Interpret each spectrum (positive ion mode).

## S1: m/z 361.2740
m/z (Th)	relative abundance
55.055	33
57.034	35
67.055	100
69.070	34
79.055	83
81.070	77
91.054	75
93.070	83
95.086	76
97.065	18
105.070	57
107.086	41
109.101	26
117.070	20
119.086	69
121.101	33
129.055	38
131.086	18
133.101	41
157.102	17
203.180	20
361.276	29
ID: Ion formula C23H37O3+; adduct and structure open. Estimated probability 1.00. tR 418 s.
Annotated peaks: 55.055 = C4H7+; 57.034 = C3H5O+; 67.055 = C5H7+; 69.070 = C5H9+; 79.055 = C6H7+; 81.070 = C6H9+; 91.054 = C7H7+; 93.070 = C7H9+; 95.086 = C7H11+; 97.065 = C6H9O+; 105.070 = C8H9+; 107.086 = C8H11+; 109.101 = C8H13+; 117.070 = C9H9+; 119.086 = C9H11+; 121.101 = C9H13+; 129.055 = C6H9O3+; 131.086 = C10H11+; 133.101 = C10H13+; 157.102 = C12H13+; 203.180 = C15H23+ (C8H14O3 lost); 361.276 = C23H37O3+ precursor

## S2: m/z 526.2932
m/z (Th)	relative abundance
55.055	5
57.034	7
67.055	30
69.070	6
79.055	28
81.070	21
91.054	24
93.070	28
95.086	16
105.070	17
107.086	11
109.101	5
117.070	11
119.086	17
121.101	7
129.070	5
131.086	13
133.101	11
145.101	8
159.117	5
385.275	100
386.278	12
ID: [M+H]+ of LPE 22:6, C27H44NO7P (rule-based lipid annotation). tR 416 s.
Annotated peaks: 55.055 = C4H7+; 57.034 = C3H5O+; 67.055 = C5H7+; 69.070 = C5H9+; 79.055 = C6H7+; 81.070 = C6H9+; 91.054 = C7H7+; 93.070 = C7H9+; 95.086 = C7H11+; 105.070 = C8H9+; 107.086 = C8H11+; 109.101 = C8H13+; 117.070 = C9H9+; 119.086 = C9H11+; 121.101 = C9H13+; 129.070 = C10H9+; 131.086 = C10H11+; 133.101 = C10H13+; 145.101 = C11H13+; 159.117 = C12H15+; 385.275 = C25H37O3+ (C2H8NO4P lost)

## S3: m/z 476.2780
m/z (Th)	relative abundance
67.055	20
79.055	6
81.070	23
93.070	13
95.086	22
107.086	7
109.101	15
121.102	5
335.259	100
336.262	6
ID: Level 3: LPE 18:3 | C23H42NO7P | [M+H]+. tR 403 s.
Annotated peaks: 67.055 = C5H7+; 79.055 = C6H7+; 81.070 = C6H9+; 93.070 = C7H9+; 95.086 = C7H11+; 107.086 = C8H11+; 109.101 = C8H13+; 121.102 = C9H13+; 335.259 = C21H35O3+ (C2H8NO4P lost)

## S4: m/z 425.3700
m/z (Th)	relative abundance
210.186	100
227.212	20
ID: Unassigned. tR 396 s.

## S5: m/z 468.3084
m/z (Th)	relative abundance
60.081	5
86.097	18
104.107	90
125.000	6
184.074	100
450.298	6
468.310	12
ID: Fragments are those of a lysophosphatidylcholine. Mass fits LPC 14:0, C22H46NO7P, as [M+H]+. tR 404 s.
Annotated peaks: 60.081 = C3H10N+; 86.097 = C5H12N+; 104.107 = C5H14NO+; 125.000 = C2H6O4P+; 184.074 = C5H15NO4P+; 450.298 = C22H45NO6P+ (H2O lost); 468.310 = C22H47NO7P+ precursor

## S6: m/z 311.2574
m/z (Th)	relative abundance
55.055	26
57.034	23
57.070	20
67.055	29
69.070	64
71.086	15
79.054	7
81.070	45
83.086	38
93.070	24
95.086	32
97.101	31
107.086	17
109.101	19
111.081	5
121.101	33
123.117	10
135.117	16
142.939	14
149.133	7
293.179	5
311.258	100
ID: Ion formula C19H35O3+; adduct and structure open. Class: Glycerolipids. Possibly formed in the source. Estimated probability 1.00. tR 414 s.
Annotated peaks: 55.055 = C4H7+; 57.034 = C3H5O+; 57.070 = C4H9+; 67.055 = C5H7+; 69.070 = C5H9+; 71.086 = C5H11+; 79.054 = C6H7+; 81.070 = C6H9+; 83.086 = C6H11+; 93.070 = C7H9+; 95.086 = C7H11+; 97.101 = C7H13+; 107.086 = C8H11+; 109.101 = C8H13+; 111.081 = C7H11O+; 121.101 = C9H13+ (C10H22O3 lost); 123.117 = C9H15+ (C10H20O3 lost); 135.117 = C10H15+ (C9H20O3 lost); 149.133 = C11H17+ (C8H18O3 lost); 311.258 = C19H35O3+ precursor

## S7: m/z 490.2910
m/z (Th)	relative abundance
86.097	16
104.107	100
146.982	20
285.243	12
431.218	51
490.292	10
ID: Lipid LPC 14:0 (C22H46NO7P, [M+Na]+), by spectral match. Branching and the place of the chain on the backbone are not determined. Belongs to lysophosphatidylcholine. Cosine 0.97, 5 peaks. tR 405 s.
Annotated peaks: 86.097 = C5H12N+; 104.107 = C5H14NO+; 146.982 = C2H5NaO4P+; 285.243 = C17H33O3+; 431.218 = C19H37NaO7P+ (C3H9N lost); 490.292 = C22H46NNaO7P+ precursor

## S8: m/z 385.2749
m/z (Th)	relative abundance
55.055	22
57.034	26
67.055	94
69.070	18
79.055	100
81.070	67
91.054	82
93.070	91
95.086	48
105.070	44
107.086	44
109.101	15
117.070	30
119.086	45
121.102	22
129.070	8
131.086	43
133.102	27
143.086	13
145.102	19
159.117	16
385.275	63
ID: Ion formula C25H37O3+; adduct and structure open. Estimated probability 0.99. tR 417 s.
Annotated peaks: 55.055 = C4H7+; 57.034 = C3H5O+; 67.055 = C5H7+; 69.070 = C5H9+; 79.055 = C6H7+; 81.070 = C6H9+; 91.054 = C7H7+; 93.070 = C7H9+; 95.086 = C7H11+; 105.070 = C8H9+; 107.086 = C8H11+; 109.101 = C8H13+; 117.070 = C9H9+; 119.086 = C9H11+; 121.102 = C9H13+; 129.070 = C10H9+; 131.086 = C10H11+; 133.102 = C10H13+; 143.086 = C11H11+; 145.102 = C11H13+; 159.117 = C12H15+; 385.275 = C25H37O3+ precursor

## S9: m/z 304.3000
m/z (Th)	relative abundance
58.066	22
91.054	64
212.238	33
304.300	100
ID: [M]+ of C21H38N: Benzododecinium, CCCCCCCCCCCC[N+](C)(C)Cc1ccccc1, or an isomer much like it. Class: Benzene and substituted derivatives. Estimated probability 0.97. tR 394 s.
Annotated peaks: 58.066 = C3H8N+; 91.054 = C7H7+; 212.238 = C14H30N+ (C7H8 lost); 304.300 = C21H38N+ precursor
Candidates for C21H38N [M]+, with the chance of each: Benzododecinium, CCCCCCCCCCCC[N+](C)(C)Cc1ccccc1, p=97%; something else, p=3%

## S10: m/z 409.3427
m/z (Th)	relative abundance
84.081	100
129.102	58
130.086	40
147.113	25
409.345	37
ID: Lipid FA 18:2 amide of lysine (C24H44N2O3, [M+H]+), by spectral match. Belongs to N-acyl amide. tR 399 s.
Annotated peaks: 84.081 = C5H10N+; 129.102 = C6H13N2O+; 130.086 = C6H12NO2+; 147.113 = C6H15N2O2+; 409.345 = C24H45N2O3+ precursor

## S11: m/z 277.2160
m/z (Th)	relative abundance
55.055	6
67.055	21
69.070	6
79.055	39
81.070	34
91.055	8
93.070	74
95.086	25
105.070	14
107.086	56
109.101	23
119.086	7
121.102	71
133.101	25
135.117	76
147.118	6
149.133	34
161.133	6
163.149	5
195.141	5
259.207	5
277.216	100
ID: Ion formula C18H29O2+; adduct and structure open. Class: Fatty Acyls. Estimated probability 1.00. tR 402 s.
Annotated peaks: 55.055 = C4H7+; 67.055 = C5H7+; 69.070 = C5H9+; 79.055 = C6H7+ (C12H22O2 lost); 81.070 = C6H9+ (C12H20O2 lost); 91.055 = C7H7+ (C11H22O2 lost); 93.070 = C7H9+ (C11H20O2 lost); 95.086 = C7H11+ (C11H18O2 lost); 105.070 = C8H9+ (C10H20O2 lost); 107.086 = C8H11+ (C10H18O2 lost); 109.101 = C8H13+ (C10H16O2 lost); 119.086 = C9H11+ (C9H18O2 lost); 121.102 = C9H13+ (C9H16O2 lost); 133.101 = C10H13+ (C8H16O2 lost); 135.117 = C10H15+ (C8H14O2 lost); 147.118 = C11H15+ (C7H14O2 lost); 149.133 = C11H17+ (C7H12O2 lost); 161.133 = C12H17+ (C6H12O2 lost); 163.149 = C12H19+ (C6H10O2 lost); 259.207 = C18H27O+ (H2O lost); 277.216 = C18H29O2+ precursor

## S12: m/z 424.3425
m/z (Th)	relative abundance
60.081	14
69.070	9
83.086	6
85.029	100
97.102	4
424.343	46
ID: Ion formula C25H46NO4+; adduct and structure open. Class: Fatty Acyls. Estimated probability 1.00. tR 418 s.
Annotated peaks: 60.081 = C3H10N+; 69.070 = C5H9+; 83.086 = C6H11+; 85.029 = C4H5O2+; 97.102 = C7H13+; 424.343 = C25H46NO4+ precursor

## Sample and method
Species: Mus musculus
Mass spectrometer: Q Exactive
Sample metadata: extract: methanol-water (1:1); method: reverse phase C18, positive ESI, Q Exactive; material: duodenum
Dataset: ABX 3D Mouse Plates 1-16
Repository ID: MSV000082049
